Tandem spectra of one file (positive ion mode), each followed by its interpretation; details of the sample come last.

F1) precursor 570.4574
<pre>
89.060,999 C4H9O2+
133.086,683 C6H13O3+
85.102,314 C6H13+
177.112,215 C8H17O4+
553.432,115 C29H61O9+ loss of NH3
371.228,99 C16H35O9+
87.045,67 C4H7O2+
117.091,65 C6H13O2+
221.138,51 C10H21O5+
97.102,36 C7H13+
111.117,34 C8H15+
107.086,34
93.071,33
83.086,33 C6H11+
283.175,32
99.118,32 C7H15+
315.291,30
</pre>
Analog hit: Polidocanol | CCCCCCCCCCCCOCCOCCOCCOCCOCCOCCOCCOCCOCCO | [M+NH4]+ | delta -30.0106 | -CH2O. Ion C29H64NO9+, neutral C29H60O9. The link is tentative. Elutes at 646 s.

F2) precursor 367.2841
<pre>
95.050,999 C6H7O+
113.060,731 C6H9O2+
121.101,254 C9H13+
221.154,202 C14H21O2+
97.065,175 C6H9O+
203.143,133
109.102,122 C8H13+
145.101,108 C11H13+
185.133,103 C14H17+
119.086,101 C9H11+
161.133,72 C12H17+
95.086,72 C7H11+
111.117,68 C8H15+
107.086,64 C8H11+
133.101,61 C10H13+
159.117,61 C12H15+
81.071,59 C6H9+
93.070,54 C7H9+
105.070,51 C8H9+
163.112,49 C11H15O+
331.266,45
223.169,43 C14H23O2+
</pre>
Composition C22H39O4+; not identified further. Elutes at 648 s.

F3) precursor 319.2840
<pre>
89.060,999
85.102,691 C6H13+
151.097,282 C6H15O4+
133.086,170
103.076,96 C5H11O2+
301.219,73
263.165,62
87.081,59 C5H11O+
83.086,57 C6H11+
175.058,51
107.071,50 C4H11O3+
203.089,46
189.073,44
97.102,42 C7H13+
245.136,41
217.104,40
231.120,40
99.117,34
</pre>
Composition C18H39O4+; not identified further. Elutes at 652 s.

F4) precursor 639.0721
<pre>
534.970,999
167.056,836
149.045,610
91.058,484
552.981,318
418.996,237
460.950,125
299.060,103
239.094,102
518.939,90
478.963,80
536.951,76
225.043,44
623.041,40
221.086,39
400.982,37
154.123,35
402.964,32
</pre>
No annotation. Elutes at 640 s.

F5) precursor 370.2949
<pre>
227.128,999 C12H19O4+
121.065,915 C8H9O+
165.091,629 C10H13O2+
89.060,341
85.102,248 C6H13+
133.086,220
93.070,151 C7H9+
139.075,94 C8H11O2+
95.050,56 C6H7O+
317.247,56
95.086,55 C7H11+
147.080,52 C10H11O+
209.117,49
81.070,47 C6H9+
91.055,45 C7H7+
335.260,40
109.101,34
183.102,31
</pre>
Ion C21H40NO4+, likely [M+NH4]+ of C21H36O4; structure open. Elutes at 637 s.
Candidates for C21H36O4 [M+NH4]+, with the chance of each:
  CCCCCCC(C)(C)c1ccc(OCCOCCOCCO)cc1 29%
  none of these 71%

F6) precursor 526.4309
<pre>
89.060,999
133.086,625
327.201,216 C14H31O8+
85.102,158 C6H13+
177.112,128
509.405,61
87.045,43 C4H7O2+
283.175,34
</pre>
Ion C27H60NO8+, likely [M+NH4]+ of C27H56O8; structure open. Elutes at 656 s.
Candidates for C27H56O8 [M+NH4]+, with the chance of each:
  CCCCCCCCCCCCCOCCOCCOCCOCCOCCOCCOCCO 19%
  CCCCCCCCCCCC(C)OCCOCCOCCOCCOCCOCCOCCO (in silico) 10%
  none of these 71%

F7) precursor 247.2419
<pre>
247.242,999 C18H31+ precursor
135.117,730 C10H15+
121.101,567 C9H13+
149.133,391 C11H17+ loss of C7H14
205.120,386
95.086,377 C7H11+
107.086,351 C8H11+
93.071,333 C7H9+
81.071,308 C6H9+
124.087,302
163.148,250 C12H19+ loss of C6H12
109.102,220 C8H13+
79.055,161 C6H7+
83.086,112 C6H11+
177.164,109 C13H21+ loss of C5H10
191.180,92 C14H23+ loss of C4H8
165.164,88 C12H21+ loss of C6H10
123.118,81 C9H15+
97.102,74 C7H13+
149.096,66
122.071,62
205.195,58 C15H25+ loss of C3H6
</pre>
Composition C18H31+; not identified further. Possibly formed in the source. Elutes at 670 s.

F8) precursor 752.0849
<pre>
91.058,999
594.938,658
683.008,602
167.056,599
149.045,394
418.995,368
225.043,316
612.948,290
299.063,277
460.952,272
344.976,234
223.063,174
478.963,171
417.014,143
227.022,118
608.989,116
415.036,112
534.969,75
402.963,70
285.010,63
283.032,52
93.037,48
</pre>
Unknown. Elutes at 655 s.

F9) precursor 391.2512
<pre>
105.001,999 C3H5O2S+
85.102,292 C6H13+
177.022,185 C6H9O4S+
149.024,80
77.006,37
195.033,33
</pre>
Ion C20H39O5S+, likely [M+H]+ of C20H38O5S; structure open. Elutes at 647 s.

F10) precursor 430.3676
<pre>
93.070,999 C7H9+
133.101,960 C10H13+
151.112,527 C10H15O+
168.138,369 C10H18NO+
154.123,228 C9H16NO+
110.097,186 C7H12N+
150.128,157 C10H16N+
81.071,144 C6H9+
430.372,126 C28H48NO2+ precursor
95.086,110 C7H11+
107.086,105 C8H11+
109.101,98 C8H13+
105.070,95 C8H9+
91.054,84 C7H7+
98.097,84 C6H12N+
263.236,70
248.164,65 C15H22NO2+
245.226,54 C18H29+
166.122,50 C10H16NO+
135.117,49 C10H15+
149.096,49 C10H13O+
95.050,49 C6H7O+
</pre>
Composition C28H48NO2+; not identified further. Elutes at 676 s.

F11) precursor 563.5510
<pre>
282.279,999 C18H36NO+
247.242,270 C18H31+
265.253,240 C18H33O+
97.102,175 C7H13+
95.086,161 C7H11+
83.086,157 C6H11+
135.117,134 C10H15+
81.071,125 C6H9+
121.102,107 C9H13+
149.133,104 C11H17+
111.117,92 C8H15+
114.092,91 C6H12NO+
109.102,88 C8H13+
107.086,77 C8H11+
100.076,69 C5H10NO+
128.107,67 C7H14NO+
111.081,65 C7H11O+
163.148,62
93.070,60 C7H9+
125.097,59 C8H13O+
123.117,57 C9H15+
97.065,41 C6H9O+
</pre>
Composition C36H71N2O2+; not identified further. Elutes at 670 s.

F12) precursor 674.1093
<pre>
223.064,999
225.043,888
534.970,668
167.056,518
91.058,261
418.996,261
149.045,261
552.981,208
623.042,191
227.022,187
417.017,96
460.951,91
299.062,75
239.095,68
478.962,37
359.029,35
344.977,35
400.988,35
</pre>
Unassigned. Elutes at 674 s.

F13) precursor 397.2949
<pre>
121.065,999 C8H9O+
89.060,554
165.091,478 C10H13O2+
271.154,437 C14H23O5+
93.070,286 C7H9+
133.086,286
85.102,261 C6H13+
95.086,233 C7H11+
379.307,213
109.101,198 C8H13+
81.071,170 C6H9+
121.102,145 C9H13+
107.086,135 C8H11+
196.169,132
209.116,130
197.173,125
95.050,114 C6H7O+
135.117,109 C10H15+
123.117,104 C9H15+
244.959,103
119.086,101 C9H11+
91.055,100 C7H7+
</pre>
Ion C23H41O5+, likely [M+H]+ of C23H40O5; structure open. Elutes at 639 s.
Candidates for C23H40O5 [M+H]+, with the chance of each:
  CCCCCCC(C)(C)c1ccc(OCCOCCOCCOCCO)cc1 25%
  nonoxynol 4, CCCCCCCCCc1ccc(OCCOCCOCCOCCO)cc1 19%
  none of these 56%

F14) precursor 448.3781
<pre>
85.065,999 C5H9O+
166.123,309 C10H16NO+
149.096,246 C10H13O+
121.102,131 C9H13+
107.086,100 C8H11+
84.081,93 C5H10N+
167.107,91 C10H15O2+
186.149,86 C10H20NO2+
125.096,66 C8H13O+
168.138,66 C10H18NO+
93.070,63 C7H9+
95.086,63 C7H11+
148.112,61 C10H14N+
131.086,58 C10H11+
139.112,52 C9H15O+
282.278,49
199.133,47 C11H19O3+
448.384,46 C28H50NO3+ precursor
430.371,41
81.071,41 C6H9+
109.101,38
109.065,38
</pre>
Composition C28H50NO3+; not identified further. Elutes at 675 s.

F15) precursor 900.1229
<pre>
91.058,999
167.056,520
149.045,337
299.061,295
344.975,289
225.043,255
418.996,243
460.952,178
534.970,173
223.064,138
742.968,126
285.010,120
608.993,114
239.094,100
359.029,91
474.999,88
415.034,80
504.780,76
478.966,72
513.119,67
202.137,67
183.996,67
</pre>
Unknown. Elutes at 683 s.

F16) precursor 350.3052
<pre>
93.070,999 C7H9+
133.101,826 C10H13+
151.097,780
89.060,749
200.201,560 C12H26NO+
168.138,489 C10H18NO+
151.112,404 C10H15O+
85.102,326 C6H13+
110.097,196 C7H12N+
133.086,185
163.133,149
150.128,139 C10H16N+
107.071,129
333.300,114
105.070,91 C8H9+
91.055,83 C7H7+
107.086,78 C8H11+
81.070,72 C6H9+
98.097,64 C6H12N+
109.102,58 C8H13+
87.045,57 C4H7O2+
95.086,40 C7H11+
</pre>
Composition C22H40NO2+; not identified further. Elutes at 653 s.

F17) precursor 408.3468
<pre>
126.092,999 C7H12NO+
144.102,606 C7H14NO2+
98.097,182 C6H12N+
81.071,137 C6H9+
83.086,137 C6H11+
89.060,74
144.138,74 C8H18NO+
82.066,57 C5H8N+
195.123,44
133.086,36
117.103,32
</pre>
Ion C25H46NO3+, likely [M+H]+ of C25H45NO3; structure open. Elutes at 668 s.

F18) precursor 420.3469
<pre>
140.107,999 C8H14NO+
158.118,804 C8H16NO2+
420.352,487 C26H46NO3+ precursor
95.086,364 C7H11+
142.123,185 C8H16NO+
402.337,164 C26H44NO2+ loss of H2O
97.102,140 C7H13+
384.326,132 C26H42NO+ loss of 2 H2O
81.070,123 C6H9+
93.070,89 C7H9+
117.055,87 C5H9O3+
99.045,86 C5H7O2+
111.117,82 C8H15+
109.102,76 C8H13+
83.050,75 C5H7O+
107.086,73 C8H11+
123.081,71 C8H11O+
101.060,64 C5H9O2+
199.133,63 C11H19O3+
133.101,63 C10H13+
121.102,61 C9H13+
129.018,55
</pre>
Ion C26H46NO3+, likely [M+H]+ of C26H45NO3; structure open. Elutes at 645 s.

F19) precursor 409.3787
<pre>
210.185,999 C13H24NO+
227.212,174 C13H27N2O+
126.092,114 C7H12NO+
144.102,62 C7H14NO2+
81.071,44 C6H9+
95.086,42 C7H11+
127.095,38
154.123,38
</pre>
Best ion formula, uncertain: C25H49N2O2+. Elutes at 654 s.

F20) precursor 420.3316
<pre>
140.107,999 C8H14NO+
158.118,676 C8H16NO2+
95.086,239 C7H11+
97.102,127 C7H13+
123.081,48 C8H11O+
122.097,32
</pre>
Best ion formula, uncertain: C22H46NO6+. Elutes at 657 s.

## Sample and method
Source given for the study: environmental samples
Acquired on: Q Exactive
Preparation in this study: Seawater dissolved organic matter extracted on PPL solid-phase cartridges; analysed by LC-MS/MS on a Q Exactive.
Run details: setting: coastal survey (MBHUI); material: seawater dissolved organic matter (PPL extract); extract: PPL solid phase extraction
Dataset: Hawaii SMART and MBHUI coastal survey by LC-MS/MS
Keywords: DOM, Hawaii, Non-targeted LC-MS/MS
